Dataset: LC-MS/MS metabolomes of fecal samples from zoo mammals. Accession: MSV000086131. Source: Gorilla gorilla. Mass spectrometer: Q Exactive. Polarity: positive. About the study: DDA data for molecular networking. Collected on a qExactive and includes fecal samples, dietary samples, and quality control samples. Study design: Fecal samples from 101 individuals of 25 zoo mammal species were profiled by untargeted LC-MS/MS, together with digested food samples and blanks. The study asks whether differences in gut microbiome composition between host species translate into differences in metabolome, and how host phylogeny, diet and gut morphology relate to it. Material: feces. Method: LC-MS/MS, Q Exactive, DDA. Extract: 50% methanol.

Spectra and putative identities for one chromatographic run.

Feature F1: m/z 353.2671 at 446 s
(69.070,101) <C5H9+>
(71.086,379) <C5H11+>
(81.070,182) <C6H9+>
(83.085,68) <C6H11+>
(93.070,76) <C7H9+>
(95.086,157) <C7H11+>
(99.080,335) <C6H11O+>
(105.070,85) <C8H9+>
(107.085,73) <C8H11+>
(109.065,128) <C7H9O+>
(109.101,104) <C8H13+>
(119.086,137) <C9H11+>
(121.101,72) <C9H13+>
(123.117,74) <C9H15+>
(133.101,128) <C10H13+>
(135.080,59) <C9H11O+>
(135.117,82) <C10H15+>
(145.101,59) <C11H13+>
(147.117,94) <C11H15+>
(149.132,59) <C11H17+>
(161.132,125) <C12H17+ loss of C9H20O4>
(163.112,95) <C11H15O+ loss of C10H22O3>
(165.127,941) <C11H17O+ loss of C10H20O3>
(175.148,86) <C13H19+ loss of C8H18O4>
(177.127,111) <C12H17O+ loss of C9H20O3>
(199.039,93)
(209.190,326) <C14H25O+ loss of C7H12O3>
(217.049,230)
(237.185,74) <C15H25O2+ loss of C6H12O2>
(279.195,150) <C17H27O3+ loss of C4H10O>
(279.268,77) <C19H35O+ loss of C2H2O3>
(289.252,428) <C20H33O+ loss of CH2O2 + H2O>
(299.237,59) <C21H31O+ loss of 3 H2O>
(307.263,87) <C20H35O2+ loss of CH2O2>
(317.247,885) <C21H33O2+ loss of 2 H2O>
(335.258,1000) <C21H35O3+ loss of H2O>
Call: C21H37O4+; most likely C21H36O4 as [M+H]+. No structure assigned. Confidence 0.90.

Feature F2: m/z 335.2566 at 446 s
(67.054,27)
(69.070,53) <C5H9+>
(71.086,89) <C5H11+>
(81.070,65) <C6H9+>
(83.085,27)
(93.070,36)
(95.086,72) <C7H11+>
(97.065,36)
(99.080,65) <C6H11O+>
(105.070,56) <C8H9+>
(107.086,42) <C8H11+>
(109.065,158) <C7H9O+>
(109.101,28)
(119.085,73) <C9H11+>
(121.101,37)
(123.117,30)
(133.101,50) <C10H13+>
(135.080,28)
(135.117,41) <C10H15+>
(145.101,39)
(147.117,60) <C11H15+ loss of C10H20O3>
(149.132,25)
(159.117,38)
(161.132,60) <C12H17+ loss of C9H18O3>
(163.112,53) <C11H15O+ loss of C10H20O2>
(165.127,1000) <C11H17O+ loss of C10H18O2>
(175.148,33)
(177.127,62) <C12H17O+ loss of C9H18O2>
(179.143,38)
(201.163,27)
(219.174,40) <C15H23O+ loss of C6H12O2>
(261.184,26)
(279.195,124) <C17H27O3+ loss of C4H8>
(289.252,138) <C20H33O+ loss of CH2O2>
(317.247,422) <C21H33O2+ loss of H2O>
(335.257,456) <C21H35O3+ precursor>
Call: Ion formula C21H35O3+; adduct and structure open. Confidence 0.99.

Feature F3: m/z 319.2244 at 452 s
(55.055,221) <C4H7+>
(69.070,219) <C5H9+>
(81.070,354) <C6H9+>
(83.086,509) <C6H11+>
(93.070,296) <C7H9+>
(95.086,855) <C7H11+>
(105.070,334) <C8H9+>
(107.086,392) <C8H11+>
(109.101,227) <C8H13+>
(111.080,398) <C7H11O+>
(119.086,433) <C9H11+>
(121.101,390) <C9H13+ loss of C11H18O3>
(123.081,268) <C8H11O+ loss of C12H20O2>
(131.086,241) <C10H11+ loss of C10H20O3>
(133.101,640) <C10H13+ loss of C10H18O3>
(135.117,314) <C10H15+ loss of C10H16O3>
(137.096,312) <C9H13O+ loss of C11H18O2>
(145.101,281) <C11H13+ loss of C9H18O3>
(147.117,212) <C11H15+ loss of C9H16O3>
(159.117,440) <C12H15+ loss of C8H16O3>
(161.132,360) <C12H17+ loss of C8H14O3>
(171.117,216) <C13H15+ loss of C7H16O3>
(173.132,320) <C13H17+ loss of C7H14O3>
(177.127,372) <C12H17O+ loss of C8H14O2>
(187.148,347) <C14H19+ loss of C6H12O3>
(189.127,480) <C13H17O+ loss of C7H14O2>
(191.143,375) <C13H19O+ loss of C7H12O2>
(205.159,190) <C14H21O+ loss of C6H10O2>
(207.138,541) <C13H19O2+ loss of C7H12O>
(219.138,423) <C14H19O2+ loss of C6H12O>
(227.179,191) <C17H23+ loss of C3H8O3>
(255.211,251) <C19H27+ loss of CH2O2 + H2O>
(273.221,213) <C19H29O+ loss of CH2O2>
(283.205,222) <C20H27O+ loss of 2 H2O>
(301.216,474) <C20H29O2+ loss of H2O>
(319.225,1000) <C20H31O3+ precursor>
Call: Ion formula C20H31O3+; adduct and structure open. Confidence 1.00.

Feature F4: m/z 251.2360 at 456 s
(55.055,170) <C4H7+ loss of C13H24O>
(57.034,50) <C3H5O+ loss of C14H26>
(57.070,176) <C4H9+ loss of C13H22O>
(67.054,364) <C5H7+ loss of C12H24O>
(69.070,362) <C5H9+ loss of C12H22O>
(71.049,197) <C4H7O+ loss of C13H24>
(71.086,122) <C5H11+ loss of C12H20O>
(79.054,109) <C6H7+ loss of C11H24O>
(81.070,833) <C6H9+ loss of C11H22O>
(83.085,317) <C6H11+ loss of C11H20O>
(85.065,62) <C5H9O+ loss of C12H22>
(85.101,46) <C6H13+ loss of C11H18O>
(93.070,196) <C7H9+ loss of C10H22O>
(95.085,1000) <C7H11+ loss of C10H20O>
(97.065,97) <C6H9O+ loss of C11H22>
(97.101,289) <C7H13+ loss of C10H18O>
(99.081,30) <C6H11O+ loss of C11H20>
(107.085,162) <C8H11+ loss of C9H20O>
(109.101,451) <C8H13+ loss of C9H18O>
(111.080,72) <C7H11O+ loss of C10H20>
(111.117,79) <C8H15+ loss of C9H16O>
(113.071,79)
(121.101,499) <C9H13+ loss of C8H18O>
(123.117,202) <C9H15+ loss of C8H16O>
(135.117,423) <C10H15+ loss of C7H16O>
(137.068,29)
(137.132,163) <C10H17+ loss of C7H14O>
(141.127,34) <C9H17O+ loss of C8H14>
(149.133,156) <C11H17+ loss of C6H14O>
(151.148,106) <C11H19+ loss of C6H12O>
(163.147,61) <C12H19+ loss of C5H12O>
(169.159,104)
(177.164,35) <C13H21+ loss of C4H10O>
(191.179,31) <C14H23+ loss of C3H8O>
(233.226,258) <C17H29+ loss of H2O>
(251.237,721) <C17H31O+ precursor>
Call: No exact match. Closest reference: FA 18:1 ([M+H-H2O]+ 265.2526), shifted by -14.0157 (-CH2). That gives C17H31O+.

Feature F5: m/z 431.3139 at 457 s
(85.065,58) <C5H9O+>
(90.977,21)
(95.086,23)
(107.086,45) <C8H11+>
(109.101,69) <C8H13+>
(113.059,62) <C6H9O2+>
(121.101,74) <C9H13+>
(131.085,20)
(133.101,40)
(145.101,29)
(147.117,52) <C11H15+>
(157.101,93) <C12H13+>
(158.964,21)
(159.117,51) <C12H15+>
(171.117,39)
(175.111,49) <C12H15O+>
(197.132,36)
(253.195,487) <C19H25+ loss of C8H18O4>
(271.205,1000) <C19H27O+ loss of C8H16O3>
(311.294,31)
(355.263,80) <C24H35O2+ loss of C3H8O2>
(413.305,123) <C27H41O3+ loss of H2O>
Call: Ion formula C27H43O4+; adduct and structure open. Class: Steroids and steroid derivatives. Confidence 1.00.

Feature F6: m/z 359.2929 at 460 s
(67.054,127) <C5H7+>
(81.070,651) <C6H9+>
(83.085,182) <C6H11+>
(93.070,216) <C7H9+>
(95.085,810) <C7H11+>
(97.101,95) <C7H13+>
(107.085,320) <C8H11+>
(109.101,568) <C8H13+>
(119.086,76) <C9H11+>
(121.101,655) <C9H13+>
(123.117,227) <C9H15+>
(133.101,147) <C10H13+>
(135.117,1000) <C10H15+>
(147.117,140) <C11H15+>
(149.132,919) <C11H17+>
(153.091,153) <C9H13O2+>
(161.132,141) <C12H17+ loss of C12H22O2>
(163.112,115) <C11H15O+ loss of C13H24O>
(163.148,501) <C12H19+ loss of C12H20O2>
(167.106,167) <C10H15O2+ loss of C14H24>
(175.148,148) <C13H19+ loss of C11H20O2>
(177.127,245) <C12H17O+ loss of C12H22O>
(177.164,271) <C13H21+ loss of C11H18O2>
(181.122,245) <C11H17O2+ loss of C13H22>
(189.163,183) <C14H21+ loss of C10H18O2>
(195.138,425) <C12H19O2+ loss of C12H20>
(203.180,134) <C15H23+ loss of C9H16O2>
(209.154,191) <C13H21O2+ loss of C11H18>
(217.195,105) <C16H25+ loss of C8H14O2>
(221.154,128) <C14H21O2+ loss of C10H18>
(235.170,146) <C15H23O2+ loss of C9H16>
(249.185,241) <C16H25O2+ loss of C8H14>
(263.200,168) <C17H27O2+ loss of C7H12>
(323.273,105)
(341.283,87) <C24H37O+ loss of H2O>
(359.295,627) <C24H39O2+ precursor>
Call: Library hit: Lithocholic acid; C24H40O3; [M+H-H2O]+; CC(CCC(=O)O)C1CCC2C3CCC4CC(O)CCC4(C)C3CCC12C. Compound class: Lipids and lipid-like molecules / Steroids and steroid derivatives.

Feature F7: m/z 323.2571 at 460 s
(69.070,214) <C5H9+>
(81.070,492) <C6H9+>
(83.086,191) <C6H11+>
(93.070,124) <C7H9+>
(95.085,702) <C7H11+>
(97.101,220) <C7H13+>
(99.044,311) <C5H7O2+>
(107.086,393) <C8H11+>
(109.101,1000) <C8H13+>
(111.117,198) <C8H15+>
(121.101,555) <C9H13+>
(123.117,455) <C9H15+>
(135.117,538) <C10H15+ loss of C10H20O3>
(137.132,169) <C10H17+ loss of C10H18O3>
(149.133,361) <C11H17+ loss of C9H18O3>
(159.117,128) <C12H15+ loss of C8H20O3>
(161.133,481) <C12H17+ loss of C8H18O3>
(163.148,156) <C12H19+ loss of C8H16O3>
(173.132,169) <C13H17+ loss of C7H18O3>
(175.148,174) <C13H19+ loss of C7H16O3>
(177.164,125) <C13H21+ loss of C7H14O3>
(187.148,595)
(189.164,184) <C14H21+ loss of C6H14O3>
(193.196,156) <C14H25+ loss of C6H10O3>
(201.163,145)
(213.163,659)
(213.889,168)
(227.180,135) <C17H23+ loss of C3H12O3>
(229.195,180) <C17H25+ loss of C3H10O3>
(231.902,834)
(236.879,160)
(241.860,145)
(241.885,363)
(259.898,887)
(276.855,213)
(282.222,164)
Call: Ion formula C20H35O3+; adduct and structure open. Confidence 0.99.

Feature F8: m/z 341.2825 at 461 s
(81.070,70) <C6H9+>
(91.054,49) <C7H7+>
(95.085,72) <C7H11+>
(107.086,47) <C8H11+>
(109.102,83) <C8H13+>
(133.101,48) <C10H13+>
(135.117,71) <C10H15+>
(137.069,56)
(148.153,53)
(161.132,53) <C12H17+ loss of C12H20O>
(169.193,48)
(180.995,55)
(189.164,75) <C14H21+ loss of C10H16O>
(213.164,89) <C16H21+ loss of C8H16O>
(227.179,79) <C17H23+ loss of C7H14O>
(229.069,70)
(285.131,66)
(293.712,52)
(323.274,1000) <C24H35+ loss of H2O>
Call: Ion formula C24H37O+; adduct and structure open. Confidence 1.00.

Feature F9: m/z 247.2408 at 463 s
(55.054,43) <C4H7+ loss of C14H24>
(57.070,85) <C4H9+ loss of C14H22>
(67.054,167) <C5H7+ loss of C13H24>
(69.070,145) <C5H9+ loss of C13H22>
(71.086,42) <C5H11+ loss of C13H20>
(79.054,81) <C6H7+ loss of C12H24>
(81.070,354) <C6H9+ loss of C12H22>
(83.085,135) <C6H11+ loss of C12H20>
(93.070,250) <C7H9+ loss of C11H22>
(95.085,457) <C7H11+ loss of C11H20>
(97.101,96) <C7H13+ loss of C11H18>
(107.086,334) <C8H11+ loss of C10H20>
(109.101,287) <C8H13+ loss of C10H18>
(111.117,25)
(121.101,644) <C9H13+ loss of C9H18>
(123.117,145) <C9H15+ loss of C9H16>
(135.117,668) <C10H15+ loss of C8H16>
(137.133,83) <C10H17+ loss of C8H14>
(145.101,22)
(149.132,462) <C11H17+ loss of C7H14>
(151.148,65) <C11H19+ loss of C7H12>
(163.148,352) <C12H19+ loss of C6H12>
(165.164,82) <C12H21+ loss of C6H10>
(177.164,232) <C13H21+ loss of C5H10>
(179.180,30) <C13H23+ loss of C5H8>
(191.179,157) <C14H23+ loss of C4H8>
(201.163,68)
(205.194,49) <C15H25+ loss of C3H6>
(247.242,1000) <C18H31+ precursor>
Call: Ion formula C18H31+; adduct and structure open. Confidence 1.00.

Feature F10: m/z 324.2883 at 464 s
(55.054,169) <C4H7+>
(57.070,1000) <C4H9+>
(67.054,155) <C5H7+>
(69.070,535) <C5H9+>
(71.085,927) <C5H11+>
(81.070,523) <C6H9+>
(83.085,659) <C6H11+>
(85.101,646) <C6H13+>
(93.070,172) <C7H9+>
(95.085,585) <C7H11+>
(97.065,288) <C6H9O+>
(97.101,678) <C7H13+>
(107.085,292) <C8H11+>
(109.101,395) <C8H13+>
(111.080,269) <C7H11O+>
(111.117,346) <C8H15+>
(115.075,178)
(121.101,482) <C9H13+>
(123.117,227) <C9H15+>
(125.096,376) <C8H13O+ loss of C12H25NO>
(129.091,151)
(135.117,701) <C10H15+ loss of C10H23NO2>
(137.132,133) <C10H17+ loss of C10H21NO2>
(139.112,419) <C9H15O+ loss of C11H23NO>
(143.106,107)
(149.132,655) <C11H17+ loss of C9H21NO2>
(151.148,103) <C11H19+ loss of C9H19NO2>
(153.127,355) <C10H17O+ loss of C10H21NO>
(163.148,496) <C12H19+ loss of C8H19NO2>
(167.143,264) <C11H19O+ loss of C9H19NO>
(177.164,339) <C13H21+ loss of C7H17NO2>
(181.158,205)
(191.179,256) <C14H23+ loss of C6H15NO2>
(195.174,155) <C13H23O+ loss of C7H15NO>
(247.242,887) <C18H31+ loss of C2H7NO2>
(265.252,411) <C18H33O+ loss of C2H5NO>
Call: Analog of FA 18:1 amide; mass difference +42.0106, +C2H2O. That gives C20H37NO2 ([M+H]+). Likely change: an acetyl group added. Treat the relationship as a lead only.

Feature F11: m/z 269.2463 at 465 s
(55.055,195) <C4H7+>
(57.034,52) <C3H5O+>
(57.070,172) <C4H9+>
(67.054,408) <C5H7+>
(69.034,123) <C4H5O+>
(69.070,320) <C5H9+>
(71.049,101) <C4H7O+ loss of C13H26O>
(71.086,159) <C5H11+ loss of C12H22O2>
(79.054,206) <C6H7+ loss of C11H26O2>
(81.070,604) <C6H9+ loss of C11H24O2>
(83.049,77) <C5H7O+ loss of C12H26O>
(83.085,258) <C6H11+ loss of C11H22O2>
(85.101,73) <C6H13+ loss of C11H20O2>
(87.044,1000) <C4H7O2+ loss of C13H26>
(93.070,291) <C7H9+ loss of C10H24O2>
(95.085,735) <C7H11+ loss of C10H22O2>
(97.065,118) <C6H9O+ loss of C11H24O>
(97.101,281) <C7H13+ loss of C10H20O2>
(101.060,198) <C5H9O2+ loss of C12H24>
(107.085,275) <C8H11+ loss of C9H22O2>
(109.101,354) <C8H13+ loss of C9H20O2>
(111.080,54) <C7H11O+ loss of C10H22O>
(111.117,109) <C8H15+ loss of C9H18O2>
(113.071,62)
(121.101,733) <C9H13+ loss of C8H20O2>
(123.117,148) <C9H15+ loss of C8H18O2>
(135.117,535) <C10H15+ loss of C7H18O2>
(137.132,87) <C10H17+ loss of C7H16O2>
(149.132,196)
(151.148,63) <C11H19+ loss of C6H14O2>
(163.148,50)
(187.016,107)
(228.232,172)
(233.226,111) <C17H29+ loss of 2 H2O>
(251.236,151) <C17H31O+ loss of H2O>
(269.248,192) <C17H33O2+ precursor>
Call: Ion formula C17H33O2+; adduct and structure open. Confidence 1.00.

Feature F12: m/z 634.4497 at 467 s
(57.070,167) <C4H9+ (*CCCC)>
(71.086,327) <C5H11+ (*CCCCC)>
(85.101,218) <C6H13+ (*CCCCCC)>
(87.044,171) <C4H7O2+>
(89.060,1000) <C4H9O2+ (*CCOCCO)>
(121.065,176) <C8H9O+>
(131.070,57) <C6H11O3+>
(133.086,569) <C6H13O3+ (*CCOCCOCCO)>
(147.081,80) <C10H11O+>
(149.096,28) <C10H13O+>
(165.091,104) <C10H13O2+>
(177.112,90) <C8H17O4+ (*CCOCCOCCOCCO)>
(247.205,294) <C17H27O+ (*CCOc1ccc(CCCCCCCCC)cc1)>
(291.232,252) <C19H31O2+ (*CCOCCOc1ccc(CCCCCCCCC)cc1)>
(447.346,23)
Call: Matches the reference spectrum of Nonoxynol-9. Formula C33H60O10, ion [M+NH4]+, structure CCCCCCCCCc1ccc(OCCOCCOCCOCCOCCOCCOCCOCCOCCO)cc1. (Phenol ethers)

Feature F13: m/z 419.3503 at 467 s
(57.070,45) <C4H9+>
(69.070,93) <C5H9+>
(81.070,214) <C6H9+>
(90.862,42)
(95.085,218) <C7H11+>
(99.080,45) <C6H11O+>
(107.086,85) <C8H11+>
(109.101,102) <C8H13+>
(113.931,43)
(119.086,81) <C9H11+>
(121.101,93) <C9H13+>
(123.117,100) <C9H15+>
(133.100,68) <C10H13+>
(145.101,77) <C11H13+>
(147.117,80) <C11H15+>
(149.133,52) <C11H17+>
(159.117,92) <C12H15+>
(161.132,63) <C12H17+>
(163.148,96) <C12H19+>
(177.163,46) <C13H21+>
(185.132,50) <C14H17+>
(199.148,51) <C15H19+>
(213.164,107) <C16H21+>
(215.180,609) <C16H23+>
(227.178,70)
(241.196,107)
(243.210,278) <C18H27+ loss of C9H20O3>
(255.209,101)
(337.180,88)
(351.248,78)
(365.320,185) <C27H41+ loss of 3 H2O>
(383.331,1000) <C27H43O+ loss of 2 H2O>
(401.341,198) <C27H45O2+ loss of H2O>
Call: Ion formula C27H47O3+; adduct and structure open. Class: Steroids and steroid derivatives. Confidence 1.00.

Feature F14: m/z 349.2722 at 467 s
(69.070,34) <C5H9+>
(71.049,9)
(83.085,24) <C6H11+>
(93.070,9)
(95.085,39) <C7H11+>
(107.086,29) <C8H11+>
(109.065,14)
(109.101,13)
(121.101,28) <C9H13+>
(123.080,192) <C8H11O+>
(133.101,24) <C10H13+>
(135.117,10)
(137.096,13)
(145.101,13)
(147.117,25) <C11H15+>
(149.133,49) <C11H17+>
(159.116,11)
(161.133,25) <C12H17+ loss of C10H20O3>
(165.127,10)
(175.148,10)
(179.143,152) <C12H19O+ loss of C10H18O2>
(275.201,32) <C18H27O2+ loss of C4H10O>
(281.210,13)
(289.251,28)
(293.211,438) <C18H29O3+ loss of C4H8>
(303.267,14)
(331.262,115) <C22H35O2+ loss of H2O>
(349.273,1000) <C22H37O3+ precursor>
Call: Ion formula C22H37O3+; adduct and structure open. Confidence 0.99.

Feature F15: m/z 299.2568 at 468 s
(55.055,255) <C4H7+>
(57.070,279) <C4H9+>
(67.054,228) <C5H7+>
(69.070,718) <C5H9+>
(71.086,854) <C5H11+>
(81.070,547) <C6H9+>
(83.085,954) <C6H11+>
(93.070,109) <C7H9+>
(95.085,702) <C7H11+>
(97.101,916) <C7H13+>
(99.080,1000) <C6H11O+>
(107.085,166) <C8H11+ loss of C10H24O3>
(109.101,479) <C8H13+ loss of C10H22O3>
(111.080,125) <C7H11O+ loss of C11H24O2>
(111.117,405) <C8H15+ loss of C10H20O3>
(119.086,93) <C9H11+ loss of C9H24O3>
(121.101,162) <C9H13+ loss of C9H22O3>
(123.117,280) <C9H15+ loss of C9H20O3>
(125.096,93) <C8H13O+ loss of C10H22O2>
(125.132,96) <C9H17+ loss of C9H18O3>
(127.112,138) <C8H15O+ loss of C10H20O2>
(133.101,191) <C10H13+ loss of C8H22O3>
(135.117,163) <C10H15+ loss of C8H20O3>
(137.132,172) <C10H17+ loss of C8H18O3>
(147.117,230) <C11H15+ loss of C7H20O3>
(149.132,249) <C11H17+ loss of C7H18O3>
(151.148,146) <C11H19+ loss of C7H16O3>
(161.132,181) <C12H17+ loss of C6H18O3>
(163.148,178) <C12H19+ loss of C6H16O3>
(165.164,103) <C12H21+ loss of C6H14O3>
(175.148,156)
(189.163,102)
(235.242,122) <C17H31+ loss of CH2O2 + H2O>
(245.226,195) <C18H29+ loss of 3 H2O>
(253.252,91) <C17H33O+ loss of CH2O2>
(263.237,117) <C18H31O+ loss of 2 H2O>
Call: Ion formula C18H35O3+; adduct and structure open. Class: Fatty Acyls. Confidence 1.00.

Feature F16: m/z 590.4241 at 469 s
(57.070,158) <C4H9+>
(71.086,313) <C5H11+>
(85.101,206) <C6H13+>
(87.044,132) <C4H7O2+>
(89.060,1000)
(121.065,233) <C8H9O+>
(133.086,620)
(147.080,71) <C10H11O+>
(149.096,22)
(163.112,24)
(165.091,180) <C10H13O2+>
(177.112,94)
(209.117,60) <C12H17O3+>
(247.205,254) <C17H27O+>
(291.232,306) <C19H31O2+>
Call: C31H60NO9+; most likely C31H56O9 as [M+NH4]+. No structure assigned. Class: Phenol ethers. Confidence 0.98.
Possible structures for C31H56O9 [M+NH4]+ (probability): CCCCCCCCCc1ccc(OCCOCCOCCOCCOCCOCCOCCOCCO)cc1 (42%); CCCCCCC(C)(C)c1ccc(OCCOCCOCCOCCOCCOCCOCCOCCO)cc1 (7%); CCC(C)CCC(CC)c1ccc(OCCOCCOCCOCCOCCOCCOCCOCCO)cc1 (3%); none of these (48%)

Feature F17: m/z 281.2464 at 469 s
(55.055,281) <C4H7+>
(57.070,198) <C4H9+>
(67.054,318) <C5H7+>
(69.070,625) <C5H9+>
(71.049,67) <C4H7O+>
(71.086,1000) <C5H11+>
(79.054,68) <C6H7+>
(81.070,589) <C6H9+>
(83.085,611) <C6H11+ loss of C12H22O2>
(93.070,151) <C7H9+ loss of C11H24O2>
(95.085,735) <C7H11+ loss of C11H22O2>
(97.064,66) <C6H9O+ loss of C12H24O>
(97.101,546) <C7H13+ loss of C11H20O2>
(99.080,734) <C6H11O+ loss of C12H22O>
(105.070,79) <C8H9+ loss of C10H24O2>
(107.085,145) <C8H11+ loss of C10H22O2>
(109.101,381) <C8H13+ loss of C10H20O2>
(111.081,91) <C7H11O+ loss of C11H22O>
(111.117,122) <C8H15+ loss of C10H18O2>
(119.086,99) <C9H11+ loss of C9H22O2>
(121.101,192) <C9H13+ loss of C9H20O2>
(123.117,179) <C9H15+ loss of C9H18O2>
(127.112,97) <C8H15O+ loss of C10H18O>
(133.101,150) <C10H13+ loss of C8H20O2>
(135.117,116) <C10H15+ loss of C8H18O2>
(137.132,91) <C10H17+ loss of C8H16O2>
(147.117,197) <C11H15+ loss of C7H18O2>
(149.133,183) <C11H17+ loss of C7H16O2>
(151.148,76) <C11H19+ loss of C7H14O2>
(161.132,134)
(163.148,83) <C12H19+ loss of C6H14O2>
(175.148,104)
(199.039,143)
(217.049,400)
(245.226,115) <C18H29+ loss of 2 H2O>
(281.247,81) <C18H33O2+ precursor>
Call: Ion formula C18H33O2+; adduct and structure open. Class: Fatty Acyls. Confidence 1.00.

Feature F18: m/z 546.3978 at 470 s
(57.070,148) <C4H9+>
(71.086,327) <C5H11+>
(85.101,208) <C6H13+>
(87.044,56) <C4H7O2+>
(89.060,1000)
(109.953,27)
(114.991,33)
(121.064,296) <C8H9O+>
(133.086,500)
(147.081,53) <C10H11O+>
(149.099,24)
(165.091,247) <C10H13O2+>
(176.007,26)
(177.111,42)
(209.116,34)
(247.205,264) <C17H27O+>
(291.232,302) <C19H31O2+>
(302.130,34)
(357.147,104)
(463.144,37)
Call: C29H56NO8+; most likely C29H52O8 as [M+NH4]+. No structure assigned. Class: Phenol ethers. Confidence 0.98.
Possible structures for C29H52O8 [M+NH4]+ (probability): CCCCCCCCCc1ccc(OCCOCCOCCOCCOCCOCCOCCO)cc1 (49%); CCCCCCC(C)(C)c1ccc(OCCOCCOCCOCCOCCOCCOCCO)cc1 (6%); CCC(C)CCC(CC)c1ccc(OCCOCCOCCOCCOCCOCCOCCO)cc1 (5%); CC(C)CCCCCCc1ccc(OCCOCCOCCOCCOCCOCCOCCO)cc1 (3%); none of these (37%)
